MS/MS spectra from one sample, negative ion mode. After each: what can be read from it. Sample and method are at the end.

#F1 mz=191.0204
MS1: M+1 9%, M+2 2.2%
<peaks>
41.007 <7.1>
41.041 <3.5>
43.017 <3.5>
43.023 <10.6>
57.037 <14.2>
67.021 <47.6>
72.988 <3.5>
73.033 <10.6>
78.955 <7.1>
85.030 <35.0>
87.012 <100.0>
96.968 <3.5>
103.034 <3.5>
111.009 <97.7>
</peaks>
Assigned ions: 111.009 C5H3O3-, 85.030 C4H5O2-. [M-H]- of Citric acid (C6H8O7); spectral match. OC(=O)CC(O)(CC(=O)O)C(=O)O Isomers are not excluded. Belongs to Organic acids and derivatives > Carboxylic acids and derivatives. Eluted at 469 s.

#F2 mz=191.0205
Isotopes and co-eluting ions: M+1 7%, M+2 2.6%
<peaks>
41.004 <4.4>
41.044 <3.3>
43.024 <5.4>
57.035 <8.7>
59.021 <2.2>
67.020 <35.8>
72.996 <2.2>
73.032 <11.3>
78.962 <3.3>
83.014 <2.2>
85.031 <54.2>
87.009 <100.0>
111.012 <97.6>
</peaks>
Peaks explained: 87.009 C3H3O3-, 67.020 C4H3O-. [M-H]-, C6H8O7, C(=O)(O)CC(O)(CC(=O)O)C(=O)O, Citric acid [level 2]. Belongs to Organic acids and derivatives > Carboxylic acids and derivatives. Eluted at 473 s.

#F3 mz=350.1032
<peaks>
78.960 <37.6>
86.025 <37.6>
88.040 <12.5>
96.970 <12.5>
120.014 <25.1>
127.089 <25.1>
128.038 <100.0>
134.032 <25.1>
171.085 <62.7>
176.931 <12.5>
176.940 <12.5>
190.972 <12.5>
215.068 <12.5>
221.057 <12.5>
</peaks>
Likely formula C12H21N3O7S ([M-H]-, ion C12H20N3O7S-). Class: Carboxylic acids and derivatives. Eluted at 479 s.

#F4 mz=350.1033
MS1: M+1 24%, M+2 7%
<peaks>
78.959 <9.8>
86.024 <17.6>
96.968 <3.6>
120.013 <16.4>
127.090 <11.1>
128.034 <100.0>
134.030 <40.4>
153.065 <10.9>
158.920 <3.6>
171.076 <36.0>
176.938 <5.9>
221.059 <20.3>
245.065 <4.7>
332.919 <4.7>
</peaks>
Main product ions: 245.065 C10H13O7-, 221.059 C7H13N2O4S-, 128.034 C5H6NO3-, 120.013 C3H6NO2S-, 86.024 C3H4NO2-. Ion formula C12H20N3O7S-; adduct and structure open. Class: Carboxylic acids and derivatives. Eluted at 479 s.

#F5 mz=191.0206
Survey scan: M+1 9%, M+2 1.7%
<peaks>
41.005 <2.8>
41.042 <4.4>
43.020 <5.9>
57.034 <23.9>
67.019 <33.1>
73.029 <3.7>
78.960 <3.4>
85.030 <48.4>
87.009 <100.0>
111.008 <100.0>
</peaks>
Fragments: 111.008 C5H3O3-, 87.009 C3H3O3-. Neutral formula C6H8O7 ([M-H]-); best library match Citric acid, SMILES O=C(O)CC(O)(CC(=O)O)C(=O)O. Belongs to Organic acids and derivatives / Carboxylic acids and derivatives. Eluted at 477 s.

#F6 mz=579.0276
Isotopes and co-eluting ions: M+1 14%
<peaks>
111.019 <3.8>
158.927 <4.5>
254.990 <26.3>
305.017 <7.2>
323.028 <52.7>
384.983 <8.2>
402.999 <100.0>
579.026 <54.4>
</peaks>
Neutral formula C15H22N2O18P2 ([M-H]-); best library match Uridine 5'-diphosphoglucuronic acid, SMILES O=C(O)C1OC(OP(=O)(O)OP(=O)(O)OCC2OC(n3ccc(=O)[nH]c3=O)C(O)C2O)C(O)C(O)C1O. Stereochemistry is not determined. (Nucleosides, nucleotides, and analogues > Pyrimidine nucleotides). Eluted at 480 s.

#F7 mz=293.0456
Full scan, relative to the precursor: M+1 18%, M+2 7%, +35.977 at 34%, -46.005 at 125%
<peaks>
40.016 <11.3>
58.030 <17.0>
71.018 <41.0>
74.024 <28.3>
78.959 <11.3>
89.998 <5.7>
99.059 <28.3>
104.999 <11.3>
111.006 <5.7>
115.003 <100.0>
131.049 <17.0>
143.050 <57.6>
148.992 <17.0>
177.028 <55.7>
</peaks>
Main product ions: 115.003 C4H3O4-, 74.024 C2H4NO2-, 58.030 C2H4NO-. Ion formula C9H13N2O7S-; adduct and structure open. Class: Carboxylic acids and derivatives. Eluted at 466 s.

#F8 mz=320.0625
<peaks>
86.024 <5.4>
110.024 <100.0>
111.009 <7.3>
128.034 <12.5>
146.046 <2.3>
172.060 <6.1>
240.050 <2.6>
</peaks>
Assigned ions: 172.060 C7H10NO4-, 128.034 C5H6NO3-, 111.009 C5H3O3-, 110.024 C5H4NO2-, 86.024 C3H4NO2-. Likely formula C11H15NO10 ([M-H]-, ion C11H14NO10-). Class: Carboxylic acids and derivatives. Eluted at 482 s.
Structure candidates for C11H15NO10 [M-H]-, most likely first: 0.47 O=C(O)CCC(NC(=O)CC(O)(CC(=O)O)C(=O)O)C(=O)O; 0.30 O=C(O)CCC(NC(=O)C(O)(CC(=O)O)CC(=O)O)C(=O)O; 0.23 none of these

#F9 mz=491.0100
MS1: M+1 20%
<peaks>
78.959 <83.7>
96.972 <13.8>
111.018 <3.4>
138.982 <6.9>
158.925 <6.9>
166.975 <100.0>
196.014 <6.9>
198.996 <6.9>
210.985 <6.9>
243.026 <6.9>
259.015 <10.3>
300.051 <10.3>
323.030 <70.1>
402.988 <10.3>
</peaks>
Fragments: 300.051 C8H15NO9P-, 259.015 C6H13O7P2-, 166.975 C3H4O6P-, 78.959 O3P-. Level 4: C12H18N2O15P2 | [M-H]-. Eluted at 469 s.

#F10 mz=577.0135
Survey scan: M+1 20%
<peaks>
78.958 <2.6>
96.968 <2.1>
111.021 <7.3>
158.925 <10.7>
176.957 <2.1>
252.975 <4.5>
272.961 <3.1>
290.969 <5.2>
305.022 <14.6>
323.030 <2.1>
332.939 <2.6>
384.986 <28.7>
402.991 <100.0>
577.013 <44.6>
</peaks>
Likely formula C15H20N2O18P2 ([M-H]-, ion C15H19N2O18P2-). Class: Pyrimidine nucleotides. Eluted at 471 s.
Structure candidates for C15H20N2O18P2 [M-H]-, most likely first: 0.15 O=C(O)C1OC(OP(=O)(O)OP(=O)(O)OCC2OC(n3ccc(=O)[nH]c3=O)C(O)C2O)C(O)C(O)C1=O (in silico); 0.85 none of these

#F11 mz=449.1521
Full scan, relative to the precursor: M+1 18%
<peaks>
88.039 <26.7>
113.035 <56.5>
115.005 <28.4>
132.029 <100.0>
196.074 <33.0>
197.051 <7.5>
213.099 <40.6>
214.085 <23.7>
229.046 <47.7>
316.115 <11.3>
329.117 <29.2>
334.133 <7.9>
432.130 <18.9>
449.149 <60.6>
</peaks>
Peaks explained: 229.046 C8H9N2O6-, 196.074 C8H10N3O3-, 113.035 C4H5N2O2-. Likely formula C16H26N4O11 ([M-H]-, ion C16H25N4O11-). Eluted at 465 s.
Structure candidates for C16H26N4O11 [M-H]-, most likely first: 0.12 CC(=O)NC1C(NC(=O)CC(N)C(=O)NC(CC(=O)O)C(=O)O)OC(CO)C(O)C1O (in silico); 0.88 none of these

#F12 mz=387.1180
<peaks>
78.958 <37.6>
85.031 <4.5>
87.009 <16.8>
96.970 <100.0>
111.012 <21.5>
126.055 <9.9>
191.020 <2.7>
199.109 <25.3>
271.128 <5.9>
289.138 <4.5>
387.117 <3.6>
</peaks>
Assigned ions: 289.138 C12H21N2O6-, 126.055 C6H8NO2-, 96.970 H2O4P-, 87.009 C3H3O3-, 78.958 O3P-. Likely formula C12H25N2O10P ([M-H]-, ion C12H24N2O10P-). Eluted at 481 s.

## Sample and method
Species: Homo sapiens
Acquired on: ABI Sciex 6600 TripleTOF
Preparation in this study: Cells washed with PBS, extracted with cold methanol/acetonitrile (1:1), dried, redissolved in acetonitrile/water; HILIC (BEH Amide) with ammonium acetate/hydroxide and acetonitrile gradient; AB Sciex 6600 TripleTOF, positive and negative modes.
Genotype: wild type
Material: Cultured cells
Strain: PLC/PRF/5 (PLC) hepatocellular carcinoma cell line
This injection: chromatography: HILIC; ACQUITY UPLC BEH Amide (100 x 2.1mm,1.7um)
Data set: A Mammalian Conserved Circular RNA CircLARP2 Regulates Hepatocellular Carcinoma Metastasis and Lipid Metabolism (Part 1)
